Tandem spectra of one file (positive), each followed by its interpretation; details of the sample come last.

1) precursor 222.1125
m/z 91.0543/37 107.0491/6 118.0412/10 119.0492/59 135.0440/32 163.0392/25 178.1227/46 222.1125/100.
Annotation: Composition C12H16NO3+; not identified further. Estimated probability 1.00. Elutes at 6.5 min.
Assigned peaks: 222.1125 precursor; 178.1227 C11H16NO+ (CO2 lost); 163.0392 C9H7O3+ (C3H9N lost); 135.0440 C8H7O2+ (C4H9NO lost); 119.0492 C8H7O+ (C4H9NO2 lost); 118.0412 C8H6O+•; 107.0491 C7H7O+ (C5H9NO2 lost); 91.0543 C7H7+ (C5H9NO3 lost)

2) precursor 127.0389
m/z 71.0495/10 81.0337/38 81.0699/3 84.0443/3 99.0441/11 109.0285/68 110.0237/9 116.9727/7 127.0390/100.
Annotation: Composition C6H7O3+; not identified further. Estimated probability 1.00. Elutes at 6.6 min.
Assigned peaks: 127.0390 precursor; 109.0285 C6H5O2+ (H2O lost); 99.0441 C5H7O2+ (CO lost); 81.0337 C5H5O+ (CH2O2 lost); 71.0495 C4H7O+ (C2O2 lost)

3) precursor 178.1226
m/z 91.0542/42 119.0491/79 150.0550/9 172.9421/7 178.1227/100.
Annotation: Composition C11H16NO+; not identified further. Estimated probability 1.00. Elutes at 6.6 min.
Ranked candidates for C11H16NO [M]+: [(E)-2-(4-hydroxyphenyl)ethenyl]-trimethylazanium, C[N+](C)(C)C=Cc1ccc(O)cc1 12%; trimethyl(phenacyl)azanium, C[N+](C)(C)CC(=O)c1ccccc1 10%; trimethyl-(4-methylbenzoyl)azanium, Cc1ccc(C(=O)[N+](C)(C)C)cc1 6%; (2-formylphenyl)methyl-trimethylazanium, C[N+](C)(C)Cc1ccccc1C=O 5%; other 67%
Assigned peaks: 178.1227 precursor; 119.0491 C8H7O+ (C3H9N lost); 91.0542 C7H7+ (C4H9NO lost)

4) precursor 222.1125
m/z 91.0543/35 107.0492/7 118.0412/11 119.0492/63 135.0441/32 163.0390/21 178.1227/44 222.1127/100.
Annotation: Composition C12H16NO3+; not identified further. Estimated probability 1.00. Elutes at 6.7 min.
Assigned peaks: 222.1127 precursor; 178.1227 C11H16NO+ (CO2 lost); 163.0390 C9H7O3+ (C3H9N lost); 135.0441 C8H7O2+ (C4H9NO lost); 119.0492 C8H7O+ (C4H9NO2 lost); 118.0412 C8H6O+•; 107.0492 C7H7O+ (C5H9NO2 lost); 91.0543 C7H7+ (C5H9NO3 lost)

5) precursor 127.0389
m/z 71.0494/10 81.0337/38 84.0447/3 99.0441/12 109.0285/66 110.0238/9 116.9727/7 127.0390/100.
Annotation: Composition C6H7O3+; not identified further. Estimated probability 1.00. Elutes at 6.7 min.
Assigned peaks: 127.0390 precursor; 109.0285 C6H5O2+ (H2O lost); 99.0441 C5H7O2+ (CO lost); 81.0337 C5H5O+ (CH2O2 lost); 71.0494 C4H7O+ (C2O2 lost)

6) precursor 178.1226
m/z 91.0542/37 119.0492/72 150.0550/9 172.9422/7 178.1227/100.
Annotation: Composition C11H16NO+; not identified further. Estimated probability 1.00. Elutes at 6.8 min.
Ranked candidates for C11H16NO [M]+: [(E)-2-(4-hydroxyphenyl)ethenyl]-trimethylazanium, C[N+](C)(C)C=Cc1ccc(O)cc1 12%; trimethyl(phenacyl)azanium, C[N+](C)(C)CC(=O)c1ccccc1 10%; trimethyl-(4-methylbenzoyl)azanium, Cc1ccc(C(=O)[N+](C)(C)C)cc1 6%; (2-formylphenyl)methyl-trimethylazanium, C[N+](C)(C)Cc1ccccc1C=O 5%; other 67%
Assigned peaks: 178.1227 precursor; 119.0492 C8H7O+ (C3H9N lost); 91.0542 C7H7+ (C4H9NO lost)

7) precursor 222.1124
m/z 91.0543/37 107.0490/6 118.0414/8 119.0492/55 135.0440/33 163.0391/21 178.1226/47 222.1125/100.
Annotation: Composition C12H16NO3+; not identified further. Estimated probability 1.00. Elutes at 6.8 min.
Assigned peaks: 222.1125 precursor; 178.1226 C11H16NO+ (CO2 lost); 163.0391 C9H7O3+ (C3H9N lost); 135.0440 C8H7O2+ (C4H9NO lost); 119.0492 C8H7O+ (C4H9NO2 lost); 118.0414 C8H6O+•; 107.0490 C7H7O+ (C5H9NO2 lost); 91.0543 C7H7+ (C5H9NO3 lost)

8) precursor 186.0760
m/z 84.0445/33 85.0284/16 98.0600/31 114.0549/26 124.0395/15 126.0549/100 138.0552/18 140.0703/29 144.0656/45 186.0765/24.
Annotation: Composition C8H12NO4+; not identified further. Estimated probability 1.00. Elutes at 6.8 min.
Assigned peaks: 186.0765 precursor; 144.0656 C6H10NO3+ (C2H2O lost); 140.0703 C7H10NO2+ (CH2O2 lost); 138.0552 C7H8NO2+ (CH4O2 lost); 126.0549 C6H8NO2+ (C2H4O2 lost); 124.0395 C6H6NO2+ (C2H6O2 lost); 114.0549 C5H8NO2+ (C3H4O2 lost); 98.0600 C5H8NO+ (C3H4O3 lost); 85.0284 C4H5O2+ (C4H7NO2 lost); 84.0445 C4H6NO+ (C4H6O3 lost)

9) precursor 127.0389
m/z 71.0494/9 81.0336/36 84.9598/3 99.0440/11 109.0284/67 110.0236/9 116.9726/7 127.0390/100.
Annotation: Composition C6H7O3+; not identified further. Estimated probability 1.00. Elutes at 6.9 min.
Assigned peaks: 127.0390 precursor; 109.0284 C6H5O2+ (H2O lost); 99.0440 C5H7O2+ (CO lost); 81.0336 C5H5O+ (CH2O2 lost); 71.0494 C4H7O+ (C2O2 lost)

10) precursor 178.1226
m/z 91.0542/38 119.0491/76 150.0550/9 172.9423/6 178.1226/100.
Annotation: Composition C11H16NO+; not identified further. Estimated probability 1.00. Elutes at 7.0 min.
Ranked candidates for C11H16NO [M]+: [(E)-2-(4-hydroxyphenyl)ethenyl]-trimethylazanium, C[N+](C)(C)C=Cc1ccc(O)cc1 12%; trimethyl(phenacyl)azanium, C[N+](C)(C)CC(=O)c1ccccc1 10%; trimethyl-(4-methylbenzoyl)azanium, Cc1ccc(C(=O)[N+](C)(C)C)cc1 6%; (2-formylphenyl)methyl-trimethylazanium, C[N+](C)(C)Cc1ccccc1C=O 5%; other 67%
Assigned peaks: 178.1226 precursor; 119.0491 C8H7O+ (C3H9N lost); 91.0542 C7H7+ (C4H9NO lost)

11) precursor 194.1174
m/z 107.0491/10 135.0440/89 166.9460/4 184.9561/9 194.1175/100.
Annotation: Composition C11H16NO2+; not identified further. Estimated probability 0.99. Elutes at 7.0 min.
Assigned peaks: 194.1175 precursor; 135.0440 C8H7O2+ (C3H9N lost); 107.0491 C7H7O+ (C4H9NO lost)

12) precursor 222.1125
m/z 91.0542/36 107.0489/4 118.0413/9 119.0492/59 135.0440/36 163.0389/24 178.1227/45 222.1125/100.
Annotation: Composition C12H16NO3+; not identified further. Estimated probability 1.00. Elutes at 7.0 min.
Assigned peaks: 222.1125 precursor; 178.1227 C11H16NO+ (CO2 lost); 163.0389 C9H7O3+ (C3H9N lost); 135.0440 C8H7O2+ (C4H9NO lost); 119.0492 C8H7O+ (C4H9NO2 lost); 118.0413 C8H6O+•; 107.0489 C7H7O+ (C5H9NO2 lost); 91.0542 C7H7+ (C5H9NO3 lost)

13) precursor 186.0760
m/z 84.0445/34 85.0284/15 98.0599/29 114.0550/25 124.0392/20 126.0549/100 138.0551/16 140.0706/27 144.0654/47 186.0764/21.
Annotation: Composition C8H12NO4+; not identified further. Estimated probability 1.00. Elutes at 7.0 min.
Assigned peaks: 186.0764 precursor; 144.0654 C6H10NO3+ (C2H2O lost); 140.0706 C7H10NO2+ (CH2O2 lost); 138.0551 C7H8NO2+ (CH4O2 lost); 126.0549 C6H8NO2+ (C2H4O2 lost); 124.0392 C6H6NO2+ (C2H6O2 lost); 114.0550 C5H8NO2+ (C3H4O2 lost); 98.0599 C5H8NO+ (C3H4O3 lost); 85.0284 C4H5O2+ (C4H7NO2 lost); 84.0445 C4H6NO+ (C4H6O3 lost)

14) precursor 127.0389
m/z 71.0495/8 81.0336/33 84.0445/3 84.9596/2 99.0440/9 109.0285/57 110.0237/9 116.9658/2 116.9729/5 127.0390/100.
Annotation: Composition C6H7O3+; not identified further. Estimated probability 1.00. Elutes at 7.0 min.
Assigned peaks: 127.0390 precursor; 109.0285 C6H5O2+ (H2O lost); 99.0440 C5H7O2+ (CO lost); 81.0336 C5H5O+ (CH2O2 lost); 71.0495 C4H7O+ (C2O2 lost)

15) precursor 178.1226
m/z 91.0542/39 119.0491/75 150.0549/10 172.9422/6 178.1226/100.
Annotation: Composition C11H16NO+; not identified further. Estimated probability 1.00. Elutes at 7.1 min.
Ranked candidates for C11H16NO [M]+: [(E)-2-(4-hydroxyphenyl)ethenyl]-trimethylazanium, C[N+](C)(C)C=Cc1ccc(O)cc1 12%; trimethyl(phenacyl)azanium, C[N+](C)(C)CC(=O)c1ccccc1 10%; trimethyl-(4-methylbenzoyl)azanium, Cc1ccc(C(=O)[N+](C)(C)C)cc1 6%; (2-formylphenyl)methyl-trimethylazanium, C[N+](C)(C)Cc1ccccc1C=O 5%; other 67%
Assigned peaks: 178.1226 precursor; 119.0491 C8H7O+ (C3H9N lost); 91.0542 C7H7+ (C4H9NO lost)

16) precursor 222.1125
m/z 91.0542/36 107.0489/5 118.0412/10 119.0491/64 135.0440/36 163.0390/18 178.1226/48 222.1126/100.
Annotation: Composition C12H16NO3+; not identified further. Estimated probability 1.00. Elutes at 7.1 min.
Assigned peaks: 222.1126 precursor; 178.1226 C11H16NO+ (CO2 lost); 163.0390 C9H7O3+ (C3H9N lost); 135.0440 C8H7O2+ (C4H9NO lost); 119.0491 C8H7O+ (C4H9NO2 lost); 118.0412 C8H6O+•; 107.0489 C7H7O+ (C5H9NO2 lost); 91.0542 C7H7+ (C5H9NO3 lost)

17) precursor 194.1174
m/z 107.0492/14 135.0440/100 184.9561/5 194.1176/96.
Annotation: Composition C11H16NO2+; not identified further. Estimated probability 1.00. Elutes at 7.2 min.
Ranked candidates: (4-carboxyphenyl)methyl-trimethylazanium, C[N+](C)(C)Cc1ccc(C(=O)O)cc1 as [M]+ 14%; 2-phenyl-2-(trimethylazaniumyl)acetate, C[N+](C)(C)C(C(=O)[O-])c1ccccc1 as [M+H]+ 3%; C[N+](C)(C)CC(=O)c1ccc(O)cc1 as [M]+ (in silico) 3%; other 80%
Assigned peaks: 194.1176 precursor; 135.0440 C8H7O2+ (C3H9N lost); 107.0492 C7H7O+ (C4H9NO lost)

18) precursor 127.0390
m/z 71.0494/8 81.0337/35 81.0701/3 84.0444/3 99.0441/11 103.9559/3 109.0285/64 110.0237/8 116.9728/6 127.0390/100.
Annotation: Composition C6H7O3+; not identified further. Estimated probability 1.00. Elutes at 7.2 min.
Assigned peaks: 127.0390 precursor; 109.0285 C6H5O2+ (H2O lost); 99.0441 C5H7O2+ (CO lost); 81.0337 C5H5O+ (CH2O2 lost); 71.0494 C4H7O+ (C2O2 lost)

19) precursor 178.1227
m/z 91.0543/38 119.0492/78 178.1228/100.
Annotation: Composition C11H16NO+; not identified further. Estimated probability 1.00. Elutes at 7.3 min.
Ranked candidates for C11H16NO [M]+: [(E)-2-(4-hydroxyphenyl)ethenyl]-trimethylazanium, C[N+](C)(C)C=Cc1ccc(O)cc1 12%; trimethyl(phenacyl)azanium, C[N+](C)(C)CC(=O)c1ccccc1 10%; trimethyl-(4-methylbenzoyl)azanium, Cc1ccc(C(=O)[N+](C)(C)C)cc1 6%; (2-formylphenyl)methyl-trimethylazanium, C[N+](C)(C)Cc1ccccc1C=O 5%; other 67%
Assigned peaks: 178.1228 precursor; 119.0492 C8H7O+ (C3H9N lost); 91.0543 C7H7+ (C4H9NO lost)

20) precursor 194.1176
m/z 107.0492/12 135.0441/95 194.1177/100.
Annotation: Composition C11H16NO2+; not identified further. Estimated probability 0.99. Elutes at 7.3 min.
Assigned peaks: 194.1177 precursor; 135.0441 C8H7O2+ (C3H9N lost); 107.0492 C7H7O+ (C4H9NO lost)

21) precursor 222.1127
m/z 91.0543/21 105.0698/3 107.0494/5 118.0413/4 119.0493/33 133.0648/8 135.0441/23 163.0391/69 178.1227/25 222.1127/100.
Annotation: Composition C12H16NO3+; not identified further. Estimated probability 0.98. Elutes at 7.3 min.
Assigned peaks: 222.1127 precursor; 178.1227 C11H16NO+ (CO2 lost); 163.0391 C9H7O3+ (C3H9N lost); 135.0441 C8H7O2+ (C4H9NO lost); 133.0648 C9H9O+ (C3H7NO2 lost); 119.0493 C8H7O+ (C4H9NO2 lost); 107.0494 C7H7O+ (C5H9NO2 lost); 105.0698 C8H9+ (C4H7NO3 lost); 91.0543 C7H7+ (C5H9NO3 lost)

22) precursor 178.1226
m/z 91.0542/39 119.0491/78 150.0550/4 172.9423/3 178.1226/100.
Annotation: Composition C11H16NO+; not identified further. Estimated probability 1.00. Elutes at 7.4 min.
Ranked candidates for C11H16NO [M]+: [(E)-2-(4-hydroxyphenyl)ethenyl]-trimethylazanium, C[N+](C)(C)C=Cc1ccc(O)cc1 12%; trimethyl(phenacyl)azanium, C[N+](C)(C)CC(=O)c1ccccc1 10%; trimethyl-(4-methylbenzoyl)azanium, Cc1ccc(C(=O)[N+](C)(C)C)cc1 6%; (2-formylphenyl)methyl-trimethylazanium, C[N+](C)(C)Cc1ccccc1C=O 5%; other 67%
Assigned peaks: 178.1226 precursor; 119.0491 C8H7O+ (C3H9N lost); 91.0542 C7H7+ (C4H9NO lost)

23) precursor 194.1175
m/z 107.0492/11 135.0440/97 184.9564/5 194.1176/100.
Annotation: Composition C11H16NO2+; not identified further. Estimated probability 0.99. Elutes at 7.5 min.
Assigned peaks: 194.1176 precursor; 135.0440 C8H7O2+ (C3H9N lost); 107.0492 C7H7O+ (C4H9NO lost)

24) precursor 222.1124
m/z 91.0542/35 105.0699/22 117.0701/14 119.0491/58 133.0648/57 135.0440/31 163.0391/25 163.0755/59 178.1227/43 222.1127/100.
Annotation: Composition C12H16NO3+; not identified further. Estimated probability 0.98. Elutes at 7.5 min.
Assigned peaks: 222.1127 precursor; 178.1227 C11H16NO+ (CO2 lost); 163.0755 C10H11O2+ (C2H5NO lost); 163.0391 C9H7O3+ (C3H9N lost); 135.0440 C8H7O2+ (C4H9NO lost); 133.0648 C9H9O+ (C3H7NO2 lost); 119.0491 C8H7O+ (C4H9NO2 lost); 117.0701 C9H9+ (C3H7NO3 lost); 105.0699 C8H9+ (C4H7NO3 lost); 91.0542 C7H7+ (C5H9NO3 lost)

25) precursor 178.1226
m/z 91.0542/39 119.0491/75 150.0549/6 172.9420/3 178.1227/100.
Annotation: Composition C11H16NO+; not identified further. Estimated probability 1.00. Elutes at 7.6 min.
Ranked candidates for C11H16NO [M]+: [(E)-2-(4-hydroxyphenyl)ethenyl]-trimethylazanium, C[N+](C)(C)C=Cc1ccc(O)cc1 12%; trimethyl(phenacyl)azanium, C[N+](C)(C)CC(=O)c1ccccc1 10%; trimethyl-(4-methylbenzoyl)azanium, Cc1ccc(C(=O)[N+](C)(C)C)cc1 6%; (2-formylphenyl)methyl-trimethylazanium, C[N+](C)(C)Cc1ccccc1C=O 5%; other 67%
Assigned peaks: 178.1227 precursor; 119.0491 C8H7O+ (C3H9N lost); 91.0542 C7H7+ (C4H9NO lost)

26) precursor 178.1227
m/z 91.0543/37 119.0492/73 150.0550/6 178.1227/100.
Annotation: Composition C11H16NO+; not identified further. Estimated probability 1.00. Elutes at 7.7 min.
Ranked candidates for C11H16NO [M]+: [(E)-2-(4-hydroxyphenyl)ethenyl]-trimethylazanium, C[N+](C)(C)C=Cc1ccc(O)cc1 12%; trimethyl(phenacyl)azanium, C[N+](C)(C)CC(=O)c1ccccc1 10%; trimethyl-(4-methylbenzoyl)azanium, Cc1ccc(C(=O)[N+](C)(C)C)cc1 6%; (2-formylphenyl)methyl-trimethylazanium, C[N+](C)(C)Cc1ccccc1C=O 5%; other 67%
Assigned peaks: 178.1227 precursor; 119.0492 C8H7O+ (C3H9N lost); 91.0543 C7H7+ (C4H9NO lost)

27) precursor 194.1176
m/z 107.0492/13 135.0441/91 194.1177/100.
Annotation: Composition C11H16NO2+; not identified further. Estimated probability 0.99. Elutes at 7.8 min.
Assigned peaks: 194.1177 precursor; 135.0441 C8H7O2+ (C3H9N lost); 107.0492 C7H7O+ (C4H9NO lost)

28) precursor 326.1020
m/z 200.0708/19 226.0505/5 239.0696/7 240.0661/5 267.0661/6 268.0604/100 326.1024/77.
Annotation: Best ion formula, uncertain: C18H16NO5+. Estimated probability 0.64. Elutes at 7.9 min.
Ranked candidates for C18H15NO5 [M+H]+: enterocarpam I, COc1cccc2c1c(OC)c1c3c(cc(O)c(OC)c32)C(O)=N1 22%; 2-[3-methoxy-4-(oxetan-3-yloxy)phenyl]isoindole-1,3-dione, COc1cc(N2C(=O)c3ccccc3C2=O)ccc1OC1COC1 3%; other 75%
Assigned peaks: 326.1024 precursor; 268.0604 C15H10NO4+ (C3H6O lost); 267.0661 C16H11O4+ (C2H5NO lost); 240.0661 C14H10NO3+ (C4H6O2 lost); 239.0696 C15H11O3+ (C3H5NO2 lost); 226.0505 C13H8NO3+ (C5H8O2 lost); 200.0708 C12H10NO2+ (C6H6O3 lost)

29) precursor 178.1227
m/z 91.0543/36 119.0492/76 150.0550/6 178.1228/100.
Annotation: Composition C11H16NO+; not identified further. Estimated probability 1.00. Elutes at 7.9 min.
Ranked candidates for C11H16NO [M]+: [(E)-2-(4-hydroxyphenyl)ethenyl]-trimethylazanium, C[N+](C)(C)C=Cc1ccc(O)cc1 12%; trimethyl(phenacyl)azanium, C[N+](C)(C)CC(=O)c1ccccc1 10%; trimethyl-(4-methylbenzoyl)azanium, Cc1ccc(C(=O)[N+](C)(C)C)cc1 6%; (2-formylphenyl)methyl-trimethylazanium, C[N+](C)(C)Cc1ccccc1C=O 5%; other 67%
Assigned peaks: 178.1228 precursor; 119.0492 C8H7O+ (C3H9N lost); 91.0543 C7H7+ (C4H9NO lost)

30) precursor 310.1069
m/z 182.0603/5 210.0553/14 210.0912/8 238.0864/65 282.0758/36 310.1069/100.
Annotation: Best ion formula, uncertain: C18H16NO4+. Estimated probability 0.58. Elutes at 7.9 min.
Assigned peaks: 310.1069 precursor; 282.0758 C16H12NO4+ (C2H4 lost); 238.0864 C15H12NO2+ (C3H4O2 lost); 210.0912 C14H12NO+ (C4H4O3 lost); 210.0553 C13H8NO2+ (C5H8O2 lost); 182.0603 C12H8NO+ (C6H8O3 lost)

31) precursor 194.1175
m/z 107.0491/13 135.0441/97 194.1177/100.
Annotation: Composition C11H16NO2+; not identified further. Estimated probability 1.00. Elutes at 7.9 min.
Assigned peaks: 194.1177 precursor; 135.0441 C8H7O2+ (C3H9N lost); 107.0491 C7H7O+ (C4H9NO lost)

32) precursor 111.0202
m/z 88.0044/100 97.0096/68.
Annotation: No confident match or formula. Elutes at 8.0 min.

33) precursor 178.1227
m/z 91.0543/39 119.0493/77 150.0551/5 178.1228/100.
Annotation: Composition C11H16NO+; not identified further. Estimated probability 1.00. Elutes at 8.1 min.
Ranked candidates for C11H16NO [M]+: [(E)-2-(4-hydroxyphenyl)ethenyl]-trimethylazanium, C[N+](C)(C)C=Cc1ccc(O)cc1 12%; trimethyl(phenacyl)azanium, C[N+](C)(C)CC(=O)c1ccccc1 10%; trimethyl-(4-methylbenzoyl)azanium, Cc1ccc(C(=O)[N+](C)(C)C)cc1 6%; (2-formylphenyl)methyl-trimethylazanium, C[N+](C)(C)Cc1ccccc1C=O 5%; other 67%
Assigned peaks: 178.1228 precursor; 119.0493 C8H7O+ (C3H9N lost); 91.0543 C7H7+ (C4H9NO lost)

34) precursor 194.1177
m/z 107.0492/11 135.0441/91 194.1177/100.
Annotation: Composition C11H16NO2+; not identified further. Estimated probability 0.99. Elutes at 8.1 min.
Assigned peaks: 194.1177 precursor; 135.0441 C8H7O2+ (C3H9N lost); 107.0492 C7H7O+ (C4H9NO lost)

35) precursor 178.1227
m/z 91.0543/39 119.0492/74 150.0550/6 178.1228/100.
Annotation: Composition C11H16NO+; not identified further. Estimated probability 1.00. Elutes at 8.2 min.
Ranked candidates for C11H16NO [M]+: [(E)-2-(4-hydroxyphenyl)ethenyl]-trimethylazanium, C[N+](C)(C)C=Cc1ccc(O)cc1 12%; trimethyl(phenacyl)azanium, C[N+](C)(C)CC(=O)c1ccccc1 10%; trimethyl-(4-methylbenzoyl)azanium, Cc1ccc(C(=O)[N+](C)(C)C)cc1 6%; (2-formylphenyl)methyl-trimethylazanium, C[N+](C)(C)Cc1ccccc1C=O 5%; other 67%
Assigned peaks: 178.1228 precursor; 119.0492 C8H7O+ (C3H9N lost); 91.0543 C7H7+ (C4H9NO lost)

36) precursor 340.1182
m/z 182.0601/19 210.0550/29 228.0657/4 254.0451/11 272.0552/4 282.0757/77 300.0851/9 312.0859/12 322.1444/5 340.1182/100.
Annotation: Best ion formula, uncertain: C19H18NO5+. Estimated probability 0.73. Elutes at 8.2 min.
Assigned peaks: 340.1182 precursor; 312.0859 C17H14NO5+ (C2H4 lost); 282.0757 C16H12NO4+ (C3H6O lost); 272.0552 C14H10NO5+ (C5H8 lost); 254.0451 C14H8NO4+ (C5H10O lost); 228.0657 C13H10NO3+ (C6H8O2 lost); 210.0550 C13H8NO2+ (C6H10O3 lost); 182.0601 C12H8NO+ (C7H10O4 lost)

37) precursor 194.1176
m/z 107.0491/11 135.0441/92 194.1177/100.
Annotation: Composition C11H16NO2+; not identified further. Estimated probability 0.99. Elutes at 8.3 min.
Assigned peaks: 194.1177 precursor; 135.0441 C8H7O2+ (C3H9N lost); 107.0491 C7H7O+ (C4H9NO lost)

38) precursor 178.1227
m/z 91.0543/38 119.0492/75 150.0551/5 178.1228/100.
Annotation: Composition C11H16NO+; not identified further. Estimated probability 1.00. Elutes at 8.4 min.
Ranked candidates for C11H16NO [M]+: [(E)-2-(4-hydroxyphenyl)ethenyl]-trimethylazanium, C[N+](C)(C)C=Cc1ccc(O)cc1 12%; trimethyl(phenacyl)azanium, C[N+](C)(C)CC(=O)c1ccccc1 10%; trimethyl-(4-methylbenzoyl)azanium, Cc1ccc(C(=O)[N+](C)(C)C)cc1 6%; (2-formylphenyl)methyl-trimethylazanium, C[N+](C)(C)Cc1ccccc1C=O 5%; other 67%
Assigned peaks: 178.1228 precursor; 119.0492 C8H7O+ (C3H9N lost); 91.0543 C7H7+ (C4H9NO lost)

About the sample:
MS platform: Q Exactive
Study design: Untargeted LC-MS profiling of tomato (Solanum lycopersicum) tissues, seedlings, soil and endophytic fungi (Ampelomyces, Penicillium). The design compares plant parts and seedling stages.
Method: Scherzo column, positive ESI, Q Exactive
Run type: pooled QC
Project: Tomato Endophyte Positive Mode
